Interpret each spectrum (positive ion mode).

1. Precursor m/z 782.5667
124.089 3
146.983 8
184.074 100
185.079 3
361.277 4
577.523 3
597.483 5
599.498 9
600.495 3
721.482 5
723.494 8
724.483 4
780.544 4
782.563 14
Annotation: Ion formula C42H82NNaO8P+; adduct and structure open. Class: Glycerophospholipids. Eluted at 13.1 min.
Peaks:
- 723.494 C39H73NaO8P+
- 782.563 precursor

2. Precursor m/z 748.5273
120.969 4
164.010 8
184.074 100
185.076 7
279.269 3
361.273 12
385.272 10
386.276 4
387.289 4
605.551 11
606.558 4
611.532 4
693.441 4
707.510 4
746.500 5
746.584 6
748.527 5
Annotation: Best ion formula, uncertain: C43H75NO7P+. Class: Glycerophospholipids. Eluted at 13.0 min.
Peaks:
- 164.010 C4H7NO4P+
- 361.273 C23H37O3+
- 387.289 C25H39O3+
- 605.551 C39H73O4+
- 606.558 C42H72NO+
- 748.527 precursor

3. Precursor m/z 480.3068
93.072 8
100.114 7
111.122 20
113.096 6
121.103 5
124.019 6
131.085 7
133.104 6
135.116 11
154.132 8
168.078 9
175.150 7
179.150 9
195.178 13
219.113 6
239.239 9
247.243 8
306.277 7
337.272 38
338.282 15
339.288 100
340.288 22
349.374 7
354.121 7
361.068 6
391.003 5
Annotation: [M+H]+ of LPE 18:1, C23H46NO7P (rule-based lipid annotation). Eluted at 13.2 min.
Peaks:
- 113.096 C7H13O+
- 131.085 C10H11+
- 135.116 C10H15+
- 168.078 C5H15NO3P+
- 219.113 C10H20O3P+
- 247.243 C18H31+
- 306.277 C20H36NO+
- 337.272 C21H37O3+
- 338.282 C17H41NO3P+
- 339.288 C21H39O3+

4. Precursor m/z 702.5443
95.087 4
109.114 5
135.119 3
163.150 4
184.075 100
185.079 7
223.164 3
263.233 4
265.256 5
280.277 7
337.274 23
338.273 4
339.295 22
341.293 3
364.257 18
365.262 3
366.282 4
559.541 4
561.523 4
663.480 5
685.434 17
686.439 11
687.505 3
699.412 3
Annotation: Ion formula C39H77NO7P+; adduct and structure open. Class: Glycerophospholipids. Eluted at 13.0 min.
Peaks:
- 337.274 C21H37O3+
- 561.523 C37H69O3+

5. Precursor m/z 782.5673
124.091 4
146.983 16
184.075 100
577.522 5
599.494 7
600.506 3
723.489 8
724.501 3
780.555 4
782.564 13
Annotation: Ion formula C42H82NNaO8P+; adduct and structure open. Class: Glycerophospholipids. Eluted at 13.0 min.
Peaks:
- 146.983 C4H4O4P+
- 723.489 C39H73NaO8P+
- 782.564 precursor

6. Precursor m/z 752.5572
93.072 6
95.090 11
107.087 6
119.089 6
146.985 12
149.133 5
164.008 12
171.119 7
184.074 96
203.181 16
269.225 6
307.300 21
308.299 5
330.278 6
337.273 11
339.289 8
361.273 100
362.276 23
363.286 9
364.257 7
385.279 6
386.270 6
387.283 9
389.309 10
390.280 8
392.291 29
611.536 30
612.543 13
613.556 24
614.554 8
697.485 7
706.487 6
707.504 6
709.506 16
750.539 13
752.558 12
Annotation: Ion formula C41H80NNaO7P+; adduct and structure open. Class: Glycerophospholipids. Another ion of the same compound would help confirm this. Eluted at 13.2 min.
Peaks:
- 146.985 C4H4O4P+
- 149.133 C11H17+
- 164.008 C2H8NNaO4P+
- 307.300 C21H39O+
- 339.289 C21H39O3+
- 390.280 C27H36NO+
- 611.536 C39H72NaO3+
- 614.554 C40H72NO3+
- 752.558 precursor

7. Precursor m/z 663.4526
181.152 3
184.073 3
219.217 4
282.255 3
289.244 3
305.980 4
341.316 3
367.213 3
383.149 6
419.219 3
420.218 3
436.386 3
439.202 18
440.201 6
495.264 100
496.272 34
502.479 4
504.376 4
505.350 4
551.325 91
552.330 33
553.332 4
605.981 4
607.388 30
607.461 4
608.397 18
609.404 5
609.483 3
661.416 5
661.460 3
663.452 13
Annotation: [M+H]+ of C42H63O4P. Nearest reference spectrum Tris(2,4-di-tert-butylphenyl)phosphate, CC(C)(C)c1ccc(OP(=O)(Oc2ccc(C(C)(C)C)cc2C(C)(C)C)Oc2ccc(C(C)(C)C)cc2C(C)(C)C)c(C(C)(C)C)c1; the fit is partial, so an isomer is as likely. Belongs to Organic acids and derivatives / Organic phosphoric acids and derivatives. Eluted at 13.0 min.
Peaks:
- 439.202 C26H32O4P+
- 495.264 C30H40O4P+
- 551.325 C34H48O4P+
- 607.388 C38H56O4P+
- 609.404 C38H58O4P+
- 663.452 precursor

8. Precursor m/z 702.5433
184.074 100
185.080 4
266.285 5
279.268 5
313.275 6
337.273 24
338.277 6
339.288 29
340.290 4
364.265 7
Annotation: Ion formula C39H77NO7P+; adduct and structure open. Class: Glycerophospholipids. Eluted at 13.1 min.
Peaks:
- 266.285 C18H36N+
- 279.268 C19H35O+
- 337.273 C21H37O3+
- 339.288 C21H39O3+
- 364.265 C25H34NO+

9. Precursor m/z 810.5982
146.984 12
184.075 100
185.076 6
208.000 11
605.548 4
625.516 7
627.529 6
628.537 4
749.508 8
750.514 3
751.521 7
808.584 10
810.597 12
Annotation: Ion formula C44H86NNaO8P+; adduct and structure open. Eluted at 13.2 min.
Peaks:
- 146.984 C4H4O4P+
- 751.521 C41H77NaO8P+
- 810.597 precursor

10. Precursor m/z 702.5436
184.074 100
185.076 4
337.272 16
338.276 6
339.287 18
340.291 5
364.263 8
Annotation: Ion formula C39H77NO7P+; adduct and structure open. Class: Glycerophospholipids. Eluted at 13.2 min.
Peaks:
- 337.272 C21H37O3+
- 339.287 C21H39O3+

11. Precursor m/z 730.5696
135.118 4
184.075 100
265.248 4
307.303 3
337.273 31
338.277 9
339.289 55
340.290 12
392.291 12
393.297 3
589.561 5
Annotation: Ion formula C41H81NO7P+; adduct and structure open. Class: Glycerophospholipids. Eluted at 13.1 min.
Peaks:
- 337.273 C21H37O3+
- 339.289 C21H39O3+

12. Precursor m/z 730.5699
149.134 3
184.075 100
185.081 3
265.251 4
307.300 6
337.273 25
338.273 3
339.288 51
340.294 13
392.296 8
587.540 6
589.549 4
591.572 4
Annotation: Ion formula C41H81NO7P+; adduct and structure open. Class: Glycerophospholipids. Eluted at 13.2 min.
Peaks:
- 265.251 C18H33O+
- 307.300 C21H39O+
- 337.273 C21H37O3+
- 339.288 C21H39O3+
- 392.296 C27H38NO+
- 587.540 C39H71O3+

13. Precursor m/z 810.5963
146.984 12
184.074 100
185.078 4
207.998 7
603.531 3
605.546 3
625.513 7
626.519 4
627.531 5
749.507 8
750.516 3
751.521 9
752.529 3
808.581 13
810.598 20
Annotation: Ion formula C44H86NNaO8P+; adduct and structure open. Class: Glycerophospholipids. Eluted at 13.2 min.
Peaks:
- 146.984 C4H4O4P+
- 207.998 C3H8NNaO6P+
- 751.521 C41H77NaO8P+
- 810.598 precursor

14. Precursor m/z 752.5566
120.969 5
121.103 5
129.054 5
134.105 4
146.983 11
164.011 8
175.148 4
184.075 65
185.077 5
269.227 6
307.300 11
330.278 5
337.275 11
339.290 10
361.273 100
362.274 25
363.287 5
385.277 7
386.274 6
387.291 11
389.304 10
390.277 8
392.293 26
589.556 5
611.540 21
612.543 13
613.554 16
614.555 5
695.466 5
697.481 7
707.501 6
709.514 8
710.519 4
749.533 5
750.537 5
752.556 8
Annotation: Ion formula C41H80NNaO7P+; adduct and structure open. Class: Glycerophospholipids. Another ion of the same compound would help confirm this. Eluted at 13.1 min.
Peaks:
- 120.969 C2H2O4P+
- 129.054 C6H9O3+
- 146.983 C4H4O4P+
- 175.148 C13H19+
- 269.227 C20H29+
- 307.300 C21H39O+
- 339.290 C21H39O3+
- 589.556 C39H73O3+
- 707.501 C39H73NaO7P+
- 709.514 C39H75NaO7P+
- 752.556 precursor

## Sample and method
Source: Homo sapiens
Instrument: maXis
Preparation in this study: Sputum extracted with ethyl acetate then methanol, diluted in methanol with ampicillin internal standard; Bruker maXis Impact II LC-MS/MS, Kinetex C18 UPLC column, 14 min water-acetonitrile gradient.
Sample metadata: method: Bruker maXis Impact II, C18 reversed-phase LC-MS/MS; material: sputum; extract: ethyl acetate and methanol; clinical group: cystic fibrosis
Study: Longitudinal CF Sputum Samples
